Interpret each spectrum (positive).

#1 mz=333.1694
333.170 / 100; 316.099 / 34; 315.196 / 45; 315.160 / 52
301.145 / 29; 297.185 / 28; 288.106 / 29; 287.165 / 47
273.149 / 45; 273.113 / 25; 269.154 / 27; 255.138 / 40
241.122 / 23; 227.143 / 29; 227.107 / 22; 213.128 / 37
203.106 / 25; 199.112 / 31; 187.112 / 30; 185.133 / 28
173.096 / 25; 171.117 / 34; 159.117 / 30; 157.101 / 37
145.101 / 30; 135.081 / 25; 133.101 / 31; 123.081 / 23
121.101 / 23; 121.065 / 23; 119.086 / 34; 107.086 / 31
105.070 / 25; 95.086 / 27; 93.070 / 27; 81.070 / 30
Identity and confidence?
The ion is C19H25O5+. Elutes at 8.4 min.
Peak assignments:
  m/z 333.170 C19H25O5+ (precursor)
  m/z 315.160 C19H23O4+
  m/z 301.145 C18H21O4+
  m/z 287.165 C18H23O3+
  m/z 273.149 C17H21O3+
  m/z 273.113 C16H17O4+
  m/z 269.154 C18H21O2+
  m/z 255.138 C17H19O2+
  m/z 227.143 C16H19O+
  m/z 227.107 C15H15O2+
  m/z 213.128 C15H17O+
  m/z 203.106 C13H15O2+
  m/z 199.112 C14H15O+
  m/z 187.112 C13H15O+
  m/z 185.133 C14H17+
  m/z 173.096 C12H13O+
  m/z 171.117 C13H15+
  m/z 159.117 C12H15+
  m/z 157.101 C12H13+
  m/z 135.081 C9H11O+
  m/z 123.081 C8H11O+
  m/z 121.101 C9H13+
  m/z 121.065 C8H9O+
  m/z 119.086 C9H11+
  m/z 107.086 C8H11+
  m/z 105.070 C8H9+
  m/z 95.086 C7H11+
  m/z 93.070 C7H9+
  m/z 81.070 C6H9+

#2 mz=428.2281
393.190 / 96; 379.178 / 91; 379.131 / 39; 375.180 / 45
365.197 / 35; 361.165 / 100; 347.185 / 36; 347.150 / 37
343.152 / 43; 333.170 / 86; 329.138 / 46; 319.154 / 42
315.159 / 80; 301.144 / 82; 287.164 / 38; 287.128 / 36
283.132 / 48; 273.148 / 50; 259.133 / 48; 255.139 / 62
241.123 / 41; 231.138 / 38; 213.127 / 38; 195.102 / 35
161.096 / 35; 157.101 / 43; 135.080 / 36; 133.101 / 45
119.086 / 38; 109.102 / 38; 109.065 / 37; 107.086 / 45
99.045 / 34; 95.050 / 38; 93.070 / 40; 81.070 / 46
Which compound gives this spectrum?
Likely formula C21H30O8 ([M+NH4]+, ion C21H34NO8+). Elutes at 8.4 min.
Peak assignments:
  m/z 365.197 C20H29O6+
  m/z 361.165 C20H25O6+
  m/z 347.185 C20H27O5+
  m/z 347.150 C19H23O6+
  m/z 333.170 C19H25O5+
  m/z 329.138 C19H21O5+
  m/z 319.154 C18H23O5+
  m/z 315.159 C19H23O4+
  m/z 301.144 C18H21O4+
  m/z 287.164 C18H23O3+
  m/z 231.138 C15H19O2+
  m/z 195.102 C11H15O3+
  m/z 161.096 C11H13O+
  m/z 157.101 C12H13+
  m/z 135.080 C9H11O+
  m/z 119.086 C9H11+
  m/z 109.102 C8H13+
  m/z 109.065 C7H9O+
  m/z 107.086 C8H11+
  m/z 99.045 C5H7O2+
  m/z 95.050 C6H7O+
  m/z 93.070 C7H9+
  m/z 81.070 C6H9+

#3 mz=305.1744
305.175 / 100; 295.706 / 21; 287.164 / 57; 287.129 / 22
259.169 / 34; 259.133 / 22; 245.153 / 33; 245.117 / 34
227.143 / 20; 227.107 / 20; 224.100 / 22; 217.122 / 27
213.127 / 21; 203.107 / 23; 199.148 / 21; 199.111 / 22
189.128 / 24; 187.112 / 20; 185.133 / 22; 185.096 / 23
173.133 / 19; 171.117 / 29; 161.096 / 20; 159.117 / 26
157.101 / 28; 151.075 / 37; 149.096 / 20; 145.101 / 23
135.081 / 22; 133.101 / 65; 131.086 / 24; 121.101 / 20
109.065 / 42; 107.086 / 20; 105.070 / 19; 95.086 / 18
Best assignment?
The ion is C18H25O4+. Elutes at 8.4 min.
Peak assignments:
  m/z 305.175 C18H25O4+ (precursor)
  m/z 287.164 C18H23O3+
  m/z 259.169 C17H23O2+
  m/z 259.133 C16H19O3+
  m/z 245.153 C16H21O2+
  m/z 227.143 C16H19O+
  m/z 227.107 C15H15O2+
  m/z 217.122 C14H17O2+
  m/z 213.127 C15H17O+
  m/z 203.107 C13H15O2+
  m/z 199.148 C15H19+
  m/z 199.111 C14H15O+
  m/z 189.128 C13H17O+
  m/z 187.112 C13H15O+
  m/z 185.133 C14H17+
  m/z 185.096 C13H13O+
  m/z 173.133 C13H17+
  m/z 171.117 C13H15+
  m/z 161.096 C11H13O+
  m/z 159.117 C12H15+
  m/z 157.101 C12H13+
  m/z 151.075 C9H11O2+
  m/z 149.096 C10H13O+
  m/z 135.081 C9H11O+
  m/z 131.086 C10H11+
  m/z 121.101 C9H13+
  m/z 109.065 C7H9O+
  m/z 107.086 C8H11+
  m/z 105.070 C8H9+
  m/z 95.086 C7H11+

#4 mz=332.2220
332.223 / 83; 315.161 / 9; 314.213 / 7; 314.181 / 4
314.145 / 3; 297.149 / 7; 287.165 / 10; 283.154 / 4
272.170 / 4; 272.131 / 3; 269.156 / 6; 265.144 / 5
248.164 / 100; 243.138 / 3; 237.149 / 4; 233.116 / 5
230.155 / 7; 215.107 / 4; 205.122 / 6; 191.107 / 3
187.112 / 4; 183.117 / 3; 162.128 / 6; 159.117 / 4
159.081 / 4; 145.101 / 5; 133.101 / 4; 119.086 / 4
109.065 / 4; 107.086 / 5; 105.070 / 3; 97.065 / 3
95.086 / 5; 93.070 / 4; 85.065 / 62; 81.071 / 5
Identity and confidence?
The ion is C20H30NO3+. Elutes at 8.5 min.
Peak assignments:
  m/z 332.223 C20H30NO3+ (precursor)
  m/z 314.213 C20H28NO2+
  m/z 287.165 C18H23O3+
  m/z 248.164 C15H22NO2+
  m/z 230.155 C15H20NO+
  m/z 205.122 C13H17O2+
  m/z 162.128 C11H16N+
  m/z 159.117 C12H15+
  m/z 119.086 C9H11+
  m/z 107.086 C8H11+
  m/z 95.086 C7H11+
  m/z 93.070 C7H9+
  m/z 85.065 C5H9O+
  m/z 81.071 C6H9+

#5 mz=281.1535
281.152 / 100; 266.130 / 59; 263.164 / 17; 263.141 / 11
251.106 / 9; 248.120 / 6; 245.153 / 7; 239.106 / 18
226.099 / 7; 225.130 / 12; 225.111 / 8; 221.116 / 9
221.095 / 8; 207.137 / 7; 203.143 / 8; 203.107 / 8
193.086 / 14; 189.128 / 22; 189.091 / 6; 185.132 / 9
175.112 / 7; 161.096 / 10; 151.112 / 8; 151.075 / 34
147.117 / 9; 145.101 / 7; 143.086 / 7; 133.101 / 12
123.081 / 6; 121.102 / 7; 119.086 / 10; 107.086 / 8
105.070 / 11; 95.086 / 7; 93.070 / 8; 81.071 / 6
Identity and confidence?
Not annotated. Elutes at 8.4 min.

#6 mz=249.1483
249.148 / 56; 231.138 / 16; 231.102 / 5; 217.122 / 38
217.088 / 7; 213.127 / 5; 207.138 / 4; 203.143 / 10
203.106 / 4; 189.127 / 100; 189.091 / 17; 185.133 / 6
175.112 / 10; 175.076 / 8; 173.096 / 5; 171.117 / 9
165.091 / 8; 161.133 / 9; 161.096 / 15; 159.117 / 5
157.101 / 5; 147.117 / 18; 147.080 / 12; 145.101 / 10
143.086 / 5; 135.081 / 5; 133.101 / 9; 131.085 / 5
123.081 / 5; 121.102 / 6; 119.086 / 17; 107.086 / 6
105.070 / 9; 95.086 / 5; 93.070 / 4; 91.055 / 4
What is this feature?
The ion is C15H21O3+. Elutes at 8.4 min.
Peak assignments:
  m/z 249.148 C15H21O3+ (precursor)
  m/z 231.138 C15H19O2+
  m/z 217.122 C14H17O2+
  m/z 213.127 C15H17O+
  m/z 207.138 C13H19O2+
  m/z 203.143 C14H19O+
  m/z 203.106 C13H15O2+
  m/z 189.127 C13H17O+
  m/z 189.091 C12H13O2+
  m/z 185.133 C14H17+
  m/z 175.112 C12H15O+
  m/z 175.076 C11H11O2+
  m/z 173.096 C12H13O+
  m/z 171.117 C13H15+
  m/z 165.091 C10H13O2+
  m/z 161.133 C12H17+
  m/z 161.096 C11H13O+
  m/z 159.117 C12H15+
  m/z 157.101 C12H13+
  m/z 147.117 C11H15+
  m/z 147.080 C10H11O+
  m/z 143.086 C11H11+
  m/z 135.081 C9H11O+
  m/z 131.085 C10H11+
  m/z 123.081 C8H11O+
  m/z 121.102 C9H13+
  m/z 119.086 C9H11+
  m/z 107.086 C8H11+
  m/z 105.070 C8H9+
  m/z 95.086 C7H11+
  m/z 91.055 C7H7+

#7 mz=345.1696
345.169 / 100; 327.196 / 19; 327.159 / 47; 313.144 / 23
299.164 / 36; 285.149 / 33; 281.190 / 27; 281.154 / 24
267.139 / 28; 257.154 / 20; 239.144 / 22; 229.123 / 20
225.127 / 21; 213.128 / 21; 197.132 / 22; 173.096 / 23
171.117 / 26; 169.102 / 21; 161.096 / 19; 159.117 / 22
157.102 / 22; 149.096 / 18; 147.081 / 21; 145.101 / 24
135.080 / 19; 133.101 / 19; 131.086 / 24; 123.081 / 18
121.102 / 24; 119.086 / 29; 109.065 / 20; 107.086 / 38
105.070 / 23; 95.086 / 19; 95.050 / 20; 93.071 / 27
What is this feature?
The ion is C20H25O5+. Elutes at 8.4 min.
Peak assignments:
  m/z 345.169 C20H25O5+ (precursor)
  m/z 327.159 C20H23O4+
  m/z 313.144 C19H21O4+
  m/z 299.164 C19H23O3+
  m/z 285.149 C18H21O3+
  m/z 281.154 C19H21O2+
  m/z 267.139 C18H19O2+
  m/z 257.154 C17H21O2+
  m/z 239.144 C17H19O+
  m/z 229.123 C15H17O2+
  m/z 225.127 C16H17O+
  m/z 213.128 C15H17O+
  m/z 197.132 C15H17+
  m/z 173.096 C12H13O+
  m/z 171.117 C13H15+
  m/z 169.102 C13H13+
  m/z 161.096 C11H13O+
  m/z 159.117 C12H15+
  m/z 157.102 C12H13+
  m/z 149.096 C10H13O+
  m/z 147.081 C10H11O+
  m/z 135.080 C9H11O+
  m/z 131.086 C10H11+
  m/z 123.081 C8H11O+
  m/z 121.102 C9H13+
  m/z 119.086 C9H11+
  m/z 109.065 C7H9O+
  m/z 107.086 C8H11+
  m/z 105.070 C8H9+
  m/z 95.086 C7H11+
  m/z 95.050 C6H7O+
  m/z 93.071 C7H9+

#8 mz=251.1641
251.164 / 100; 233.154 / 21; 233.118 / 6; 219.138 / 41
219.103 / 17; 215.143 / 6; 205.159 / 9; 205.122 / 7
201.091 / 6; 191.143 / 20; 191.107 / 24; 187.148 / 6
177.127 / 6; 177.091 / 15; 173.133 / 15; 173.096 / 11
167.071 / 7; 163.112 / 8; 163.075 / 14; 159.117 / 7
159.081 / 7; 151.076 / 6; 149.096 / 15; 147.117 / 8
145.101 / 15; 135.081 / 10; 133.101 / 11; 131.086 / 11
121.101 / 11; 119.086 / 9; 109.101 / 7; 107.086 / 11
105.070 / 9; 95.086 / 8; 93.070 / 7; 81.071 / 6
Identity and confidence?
Likely formula C15H22O3 ([M+H]+, ion C15H23O3+). Elutes at 8.6 min.
Peak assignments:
  m/z 251.164 C15H23O3+ (precursor)
  m/z 233.154 C15H21O2+
  m/z 219.138 C14H19O2+
  m/z 215.143 C15H19O+
  m/z 205.159 C14H21O+
  m/z 205.122 C13H17O2+
  m/z 191.143 C13H19O+
  m/z 191.107 C12H15O2+
  m/z 187.148 C14H19+
  m/z 177.127 C12H17O+
  m/z 177.091 C11H13O2+
  m/z 173.133 C13H17+
  m/z 173.096 C12H13O+
  m/z 167.071 C9H11O3+
  m/z 163.112 C11H15O+
  m/z 163.075 C10H11O2+
  m/z 159.117 C12H15+
  m/z 151.076 C9H11O2+
  m/z 149.096 C10H13O+
  m/z 147.117 C11H15+
  m/z 135.081 C9H11O+
  m/z 131.086 C10H11+
  m/z 121.101 C9H13+
  m/z 119.086 C9H11+
  m/z 109.101 C8H13+
  m/z 107.086 C8H11+
  m/z 105.070 C8H9+
  m/z 95.086 C7H11+
  m/z 93.070 C7H9+
  m/z 81.071 C6H9+

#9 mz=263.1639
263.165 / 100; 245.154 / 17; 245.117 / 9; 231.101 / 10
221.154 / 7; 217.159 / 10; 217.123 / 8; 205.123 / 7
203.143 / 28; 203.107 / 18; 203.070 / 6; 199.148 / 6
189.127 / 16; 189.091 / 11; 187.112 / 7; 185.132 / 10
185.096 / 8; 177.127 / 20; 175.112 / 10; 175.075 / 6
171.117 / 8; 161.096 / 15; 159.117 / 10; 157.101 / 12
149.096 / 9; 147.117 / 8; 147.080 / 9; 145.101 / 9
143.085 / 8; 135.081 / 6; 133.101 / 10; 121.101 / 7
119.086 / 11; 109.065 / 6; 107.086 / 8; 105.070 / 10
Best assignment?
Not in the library, but it fragments like Damsin (C=C1C(=O)OC2C1CCC(C)C1CCC(=O)C12C) offset by +14.0157 = +CH2. That gives C16H22O3 ([M+H]+). The link is tentative. Elutes at 8.6 min.
Peak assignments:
  m/z 263.165 C16H23O3+ (precursor)
  m/z 245.154 C16H21O2+
  m/z 217.159 C15H21O+
  m/z 205.123 C13H17O2+
  m/z 203.143 C14H19O+
  m/z 203.107 C13H15O2+
  m/z 199.148 C15H19+
  m/z 189.127 C13H17O+
  m/z 189.091 C12H13O2+
  m/z 187.112 C13H15O+
  m/z 185.132 C14H17+
  m/z 185.096 C13H13O+
  m/z 175.112 C12H15O+
  m/z 175.075 C11H11O2+
  m/z 171.117 C13H15+
  m/z 161.096 C11H13O+
  m/z 159.117 C12H15+
  m/z 157.101 C12H13+
  m/z 149.096 C10H13O+
  m/z 147.117 C11H15+
  m/z 147.080 C10H11O+
  m/z 143.085 C11H11+
  m/z 135.081 C9H11O+
  m/z 121.101 C9H13+
  m/z 119.086 C9H11+
  m/z 109.065 C7H9O+
  m/z 107.086 C8H11+
  m/z 105.070 C8H9+

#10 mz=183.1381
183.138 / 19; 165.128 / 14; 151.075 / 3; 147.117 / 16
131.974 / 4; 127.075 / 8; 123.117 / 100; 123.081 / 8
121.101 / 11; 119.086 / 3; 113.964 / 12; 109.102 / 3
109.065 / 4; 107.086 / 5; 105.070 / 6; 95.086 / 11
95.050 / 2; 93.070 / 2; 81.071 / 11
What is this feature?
Likely formula C11H18O2 ([M+H]+, ion C11H19O2+). Elutes at 8.5 min.
Peak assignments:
  m/z 183.138 C11H19O2+ (precursor)
  m/z 165.128 C11H17O+
  m/z 147.117 C11H15+
  m/z 127.075 C7H11O2+
  m/z 123.117 C9H15+
  m/z 123.081 C8H11O+
  m/z 121.101 C9H13+
  m/z 107.086 C8H11+
  m/z 105.070 C8H9+
  m/z 95.086 C7H11+
  m/z 81.071 C6H9+
Chance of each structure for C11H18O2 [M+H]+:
  CC1(C)CCCC2(C)OC(=O)CC12 9%
  6-(3-hexenyl)tetrahydro-2H-pyran-2-one, CCC=CCCC1CCCC(=O)O1 7%
  none of these 84%

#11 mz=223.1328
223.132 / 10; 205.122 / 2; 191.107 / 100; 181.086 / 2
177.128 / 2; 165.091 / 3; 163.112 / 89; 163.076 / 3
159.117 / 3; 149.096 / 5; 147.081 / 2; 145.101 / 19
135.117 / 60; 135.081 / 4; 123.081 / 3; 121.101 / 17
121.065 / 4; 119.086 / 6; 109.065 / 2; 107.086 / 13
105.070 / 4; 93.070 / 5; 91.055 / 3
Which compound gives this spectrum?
The ion is C13H19O3+. Elutes at 8.4 min.
Peak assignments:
  m/z 223.132 C13H19O3+ (precursor)
  m/z 191.107 C12H15O2+
  m/z 163.112 C11H15O+
  m/z 149.096 C10H13O+
  m/z 135.117 C10H15+
  m/z 135.081 C9H11O+
  m/z 121.101 C9H13+
  m/z 119.086 C9H11+
  m/z 107.086 C8H11+
  m/z 93.070 C7H9+

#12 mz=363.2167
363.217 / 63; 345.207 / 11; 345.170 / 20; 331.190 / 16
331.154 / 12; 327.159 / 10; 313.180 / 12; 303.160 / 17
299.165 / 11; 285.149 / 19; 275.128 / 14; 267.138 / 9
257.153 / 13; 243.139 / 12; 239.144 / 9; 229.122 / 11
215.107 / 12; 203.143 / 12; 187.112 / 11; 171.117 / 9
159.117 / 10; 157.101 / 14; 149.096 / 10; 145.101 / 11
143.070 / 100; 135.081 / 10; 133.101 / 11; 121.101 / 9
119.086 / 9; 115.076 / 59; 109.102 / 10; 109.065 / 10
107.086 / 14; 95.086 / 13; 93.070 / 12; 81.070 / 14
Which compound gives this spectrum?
The ion is C21H31O5+. Elutes at 8.5 min.
Peak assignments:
  m/z 363.217 C21H31O5+ (precursor)
  m/z 345.207 C21H29O4+
  m/z 331.190 C20H27O4+
  m/z 313.180 C20H25O3+
  m/z 303.160 C18H23O4+
  m/z 299.165 C19H23O3+
  m/z 285.149 C18H21O3+
  m/z 275.128 C16H19O4+
  m/z 267.138 C18H19O2+
  m/z 257.153 C17H21O2+
  m/z 243.139 C16H19O2+
  m/z 229.122 C15H17O2+
  m/z 215.107 C14H15O2+
  m/z 203.143 C14H19O+
  m/z 187.112 C13H15O+
  m/z 171.117 C13H15+
  m/z 159.117 C12H15+
  m/z 157.101 C12H13+
  m/z 149.096 C10H13O+
  m/z 143.070 C7H11O3+
  m/z 135.081 C9H11O+
  m/z 121.101 C9H13+
  m/z 119.086 C9H11+
  m/z 115.076 C6H11O2+
  m/z 109.102 C8H13+
  m/z 109.065 C7H9O+
  m/z 107.086 C8H11+
  m/z 95.086 C7H11+
  m/z 93.070 C7H9+
  m/z 81.070 C6H9+

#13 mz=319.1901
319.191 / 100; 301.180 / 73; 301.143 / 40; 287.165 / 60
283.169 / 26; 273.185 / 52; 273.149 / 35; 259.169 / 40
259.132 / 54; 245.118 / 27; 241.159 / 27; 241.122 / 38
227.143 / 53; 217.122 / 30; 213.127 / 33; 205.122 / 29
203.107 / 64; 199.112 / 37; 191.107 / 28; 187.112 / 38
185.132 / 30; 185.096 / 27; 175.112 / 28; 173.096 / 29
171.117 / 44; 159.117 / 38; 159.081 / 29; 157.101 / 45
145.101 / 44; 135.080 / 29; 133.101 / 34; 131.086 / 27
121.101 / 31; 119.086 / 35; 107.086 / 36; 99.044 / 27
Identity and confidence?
The ion is C19H27O4+. Elutes at 8.6 min.
Peak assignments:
  m/z 319.191 C19H27O4+ (precursor)
  m/z 301.180 C19H25O3+
  m/z 287.165 C18H23O3+
  m/z 283.169 C19H23O2+
  m/z 273.185 C18H25O2+
  m/z 273.149 C17H21O3+
  m/z 245.118 C15H17O3+
  m/z 241.159 C17H21O+
  m/z 241.122 C16H17O2+
  m/z 227.143 C16H19O+
  m/z 217.122 C14H17O2+
  m/z 213.127 C15H17O+
  m/z 205.122 C13H17O2+
  m/z 203.107 C13H15O2+
  m/z 199.112 C14H15O+
  m/z 191.107 C12H15O2+
  m/z 187.112 C13H15O+
  m/z 185.132 C14H17+
  m/z 185.096 C13H13O+
  m/z 175.112 C12H15O+
  m/z 173.096 C12H13O+
  m/z 171.117 C13H15+
  m/z 159.117 C12H15+
  m/z 159.081 C11H11O+
  m/z 157.101 C12H13+
  m/z 135.080 C9H11O+
  m/z 131.086 C10H11+
  m/z 121.101 C9H13+
  m/z 119.086 C9H11+
  m/z 107.086 C8H11+
  m/z 99.044 C5H7O2+

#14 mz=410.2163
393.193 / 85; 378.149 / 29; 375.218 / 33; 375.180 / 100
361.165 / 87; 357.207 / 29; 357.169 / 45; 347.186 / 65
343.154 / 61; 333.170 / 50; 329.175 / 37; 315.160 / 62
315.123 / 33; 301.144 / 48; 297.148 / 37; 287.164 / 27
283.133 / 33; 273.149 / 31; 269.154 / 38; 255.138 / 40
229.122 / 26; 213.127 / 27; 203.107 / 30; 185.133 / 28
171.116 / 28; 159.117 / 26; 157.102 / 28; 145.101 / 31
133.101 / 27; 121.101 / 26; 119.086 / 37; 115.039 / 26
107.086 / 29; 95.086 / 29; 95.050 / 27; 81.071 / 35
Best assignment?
Likely formula C21H28O7 ([M+NH4]+, ion C21H32NO7+). Elutes at 8.4 min.
Peak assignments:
  m/z 393.193 C21H29O7+
  m/z 375.180 C21H27O6+
  m/z 361.165 C20H25O6+
  m/z 347.186 C20H27O5+
  m/z 343.154 C20H23O5+
  m/z 333.170 C19H25O5+
  m/z 329.175 C20H25O4+
  m/z 315.160 C19H23O4+
  m/z 315.123 C18H19O5+
  m/z 301.144 C18H21O4+
  m/z 297.148 C19H21O3+
  m/z 287.164 C18H23O3+
  m/z 283.133 C18H19O3+
  m/z 273.149 C17H21O3+
  m/z 269.154 C18H21O2+
  m/z 229.122 C15H17O2+
  m/z 213.127 C15H17O+
  m/z 203.107 C13H15O2+
  m/z 185.133 C14H17+
  m/z 171.116 C13H15+
  m/z 159.117 C12H15+
  m/z 157.102 C12H13+
  m/z 121.101 C9H13+
  m/z 119.086 C9H11+
  m/z 115.039 C5H7O3+
  m/z 107.086 C8H11+
  m/z 95.086 C7H11+
  m/z 95.050 C6H7O+
  m/z 81.071 C6H9+

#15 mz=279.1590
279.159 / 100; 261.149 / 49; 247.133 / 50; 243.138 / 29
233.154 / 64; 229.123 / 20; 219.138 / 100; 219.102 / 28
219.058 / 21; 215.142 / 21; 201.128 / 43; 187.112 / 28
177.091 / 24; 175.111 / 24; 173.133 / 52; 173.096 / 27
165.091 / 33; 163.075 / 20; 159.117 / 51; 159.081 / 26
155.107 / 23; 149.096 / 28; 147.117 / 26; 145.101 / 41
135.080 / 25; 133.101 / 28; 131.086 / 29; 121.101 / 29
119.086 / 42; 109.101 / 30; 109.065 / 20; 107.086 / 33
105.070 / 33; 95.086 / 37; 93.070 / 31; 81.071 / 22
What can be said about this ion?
The ion is C16H23O4+. Elutes at 8.7 min.
Peak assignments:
  m/z 279.159 C16H23O4+ (precursor)
  m/z 261.149 C16H21O3+
  m/z 247.133 C15H19O3+
  m/z 243.138 C16H19O2+
  m/z 233.154 C15H21O2+
  m/z 229.123 C15H17O2+
  m/z 219.138 C14H19O2+
  m/z 219.102 C13H15O3+
  m/z 201.128 C14H17O+
  m/z 187.112 C13H15O+
  m/z 177.091 C11H13O2+
  m/z 175.111 C12H15O+
  m/z 173.133 C13H17+
  m/z 173.096 C12H13O+
  m/z 165.091 C10H13O2+
  m/z 163.075 C10H11O2+
  m/z 159.117 C12H15+
  m/z 159.081 C11H11O+
  m/z 155.107 C9H15O2+
  m/z 149.096 C10H13O+
  m/z 147.117 C11H15+
  m/z 135.080 C9H11O+
  m/z 131.086 C10H11+
  m/z 121.101 C9H13+
  m/z 119.086 C9H11+
  m/z 109.101 C8H13+
  m/z 109.065 C7H9O+
  m/z 107.086 C8H11+
  m/z 105.070 C8H9+
  m/z 95.086 C7H11+
  m/z 93.070 C7H9+
  m/z 81.071 C6H9+

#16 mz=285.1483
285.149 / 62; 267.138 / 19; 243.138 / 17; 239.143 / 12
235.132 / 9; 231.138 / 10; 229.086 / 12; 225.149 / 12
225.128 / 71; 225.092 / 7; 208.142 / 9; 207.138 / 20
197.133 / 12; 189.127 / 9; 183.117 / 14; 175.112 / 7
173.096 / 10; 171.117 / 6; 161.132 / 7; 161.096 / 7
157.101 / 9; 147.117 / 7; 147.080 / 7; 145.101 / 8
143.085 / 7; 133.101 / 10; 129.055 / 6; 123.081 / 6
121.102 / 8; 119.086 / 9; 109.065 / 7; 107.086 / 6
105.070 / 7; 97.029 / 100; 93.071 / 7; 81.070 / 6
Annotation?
The ion is C18H21O3+. Elutes at 8.5 min.
Peak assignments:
  m/z 285.149 C18H21O3+ (precursor)
  m/z 267.138 C18H19O2+
  m/z 243.138 C16H19O2+
  m/z 239.143 C17H19O+
  m/z 235.132 C14H19O3+
  m/z 231.138 C15H19O2+
  m/z 229.086 C14H13O3+
  m/z 225.128 C16H17O+
  m/z 225.092 C15H13O2+
  m/z 197.133 C15H17+
  m/z 189.127 C13H17O+
  m/z 183.117 C14H15+
  m/z 175.112 C12H15O+
  m/z 173.096 C12H13O+
  m/z 171.117 C13H15+
  m/z 161.132 C12H17+
  m/z 161.096 C11H13O+
  m/z 157.101 C12H13+
  m/z 147.117 C11H15+
  m/z 147.080 C10H11O+
  m/z 143.085 C11H11+
  m/z 129.055 C6H9O3+
  m/z 123.081 C8H11O+
  m/z 121.102 C9H13+
  m/z 119.086 C9H11+
  m/z 109.065 C7H9O+
  m/z 107.086 C8H11+
  m/z 105.070 C8H9+
  m/z 97.029 C5H5O2+
  m/z 93.071 C7H9+
  m/z 81.070 C6H9+

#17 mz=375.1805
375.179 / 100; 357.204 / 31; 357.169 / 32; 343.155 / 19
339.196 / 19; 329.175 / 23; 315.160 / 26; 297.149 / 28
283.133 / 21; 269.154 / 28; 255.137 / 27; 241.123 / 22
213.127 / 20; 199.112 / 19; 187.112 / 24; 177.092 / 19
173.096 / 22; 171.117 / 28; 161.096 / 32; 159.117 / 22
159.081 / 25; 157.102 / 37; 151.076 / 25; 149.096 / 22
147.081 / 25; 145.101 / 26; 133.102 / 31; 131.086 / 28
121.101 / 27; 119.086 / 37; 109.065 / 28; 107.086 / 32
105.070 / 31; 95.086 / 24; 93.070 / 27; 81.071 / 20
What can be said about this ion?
The ion is C21H27O6+. Elutes at 8.5 min.
Peak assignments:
  m/z 375.179 C21H27O6+ (precursor)
  m/z 357.169 C21H25O5+
  m/z 343.155 C20H23O5+
  m/z 329.175 C20H25O4+
  m/z 315.160 C19H23O4+
  m/z 297.149 C19H21O3+
  m/z 283.133 C18H19O3+
  m/z 269.154 C18H21O2+
  m/z 241.123 C16H17O2+
  m/z 213.127 C15H17O+
  m/z 199.112 C14H15O+
  m/z 187.112 C13H15O+
  m/z 177.092 C11H13O2+
  m/z 173.096 C12H13O+
  m/z 171.117 C13H15+
  m/z 161.096 C11H13O+
  m/z 159.117 C12H15+
  m/z 159.081 C11H11O+
  m/z 157.102 C12H13+
  m/z 151.076 C9H11O2+
  m/z 149.096 C10H13O+
  m/z 147.081 C10H11O+
  m/z 131.086 C10H11+
  m/z 121.101 C9H13+
  m/z 119.086 C9H11+
  m/z 109.065 C7H9O+
  m/z 107.086 C8H11+
  m/z 105.070 C8H9+
  m/z 95.086 C7H11+
  m/z 93.070 C7H9+
  m/z 81.071 C6H9+

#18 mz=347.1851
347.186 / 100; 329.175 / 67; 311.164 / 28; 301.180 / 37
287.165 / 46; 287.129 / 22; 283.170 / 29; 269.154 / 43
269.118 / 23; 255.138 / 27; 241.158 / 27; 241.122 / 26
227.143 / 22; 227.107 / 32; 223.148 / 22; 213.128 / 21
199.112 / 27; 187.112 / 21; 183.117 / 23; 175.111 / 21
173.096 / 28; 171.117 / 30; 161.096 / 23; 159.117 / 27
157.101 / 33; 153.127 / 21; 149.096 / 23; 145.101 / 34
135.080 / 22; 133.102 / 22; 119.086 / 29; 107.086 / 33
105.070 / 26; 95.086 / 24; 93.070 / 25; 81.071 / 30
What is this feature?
The ion is C20H27O5+. Elutes at 8.4 min.
Peak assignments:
  m/z 347.186 C20H27O5+ (precursor)
  m/z 329.175 C20H25O4+
  m/z 311.164 C20H23O3+
  m/z 301.180 C19H25O3+
  m/z 287.165 C18H23O3+
  m/z 287.129 C17H19O4+
  m/z 283.170 C19H23O2+
  m/z 269.154 C18H21O2+
  m/z 269.118 C17H17O3+
  m/z 255.138 C17H19O2+
  m/z 241.122 C16H17O2+
  m/z 227.143 C16H19O+
  m/z 227.107 C15H15O2+
  m/z 223.148 C17H19+
  m/z 213.128 C15H17O+
  m/z 199.112 C14H15O+
  m/z 187.112 C13H15O+
  m/z 183.117 C14H15+
  m/z 173.096 C12H13O+
  m/z 171.117 C13H15+
  m/z 161.096 C11H13O+
  m/z 159.117 C12H15+
  m/z 157.101 C12H13+
  m/z 153.127 C10H17O+
  m/z 149.096 C10H13O+
  m/z 135.080 C9H11O+
  m/z 119.086 C9H11+
  m/z 107.086 C8H11+
  m/z 105.070 C8H9+
  m/z 95.086 C7H11+
  m/z 93.070 C7H9+
  m/z 81.071 C6H9+

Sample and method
Source given for the study: environmental samples
Mass spectrometer: Q Exactive
Preparation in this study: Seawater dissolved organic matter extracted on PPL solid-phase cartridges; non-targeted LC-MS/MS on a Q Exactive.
Sample metadata: setting: California Current Ecosystem, summer 2019; material: seawater dissolved organic matter, PPL extract; extract: PPL solid-phase extraction
Data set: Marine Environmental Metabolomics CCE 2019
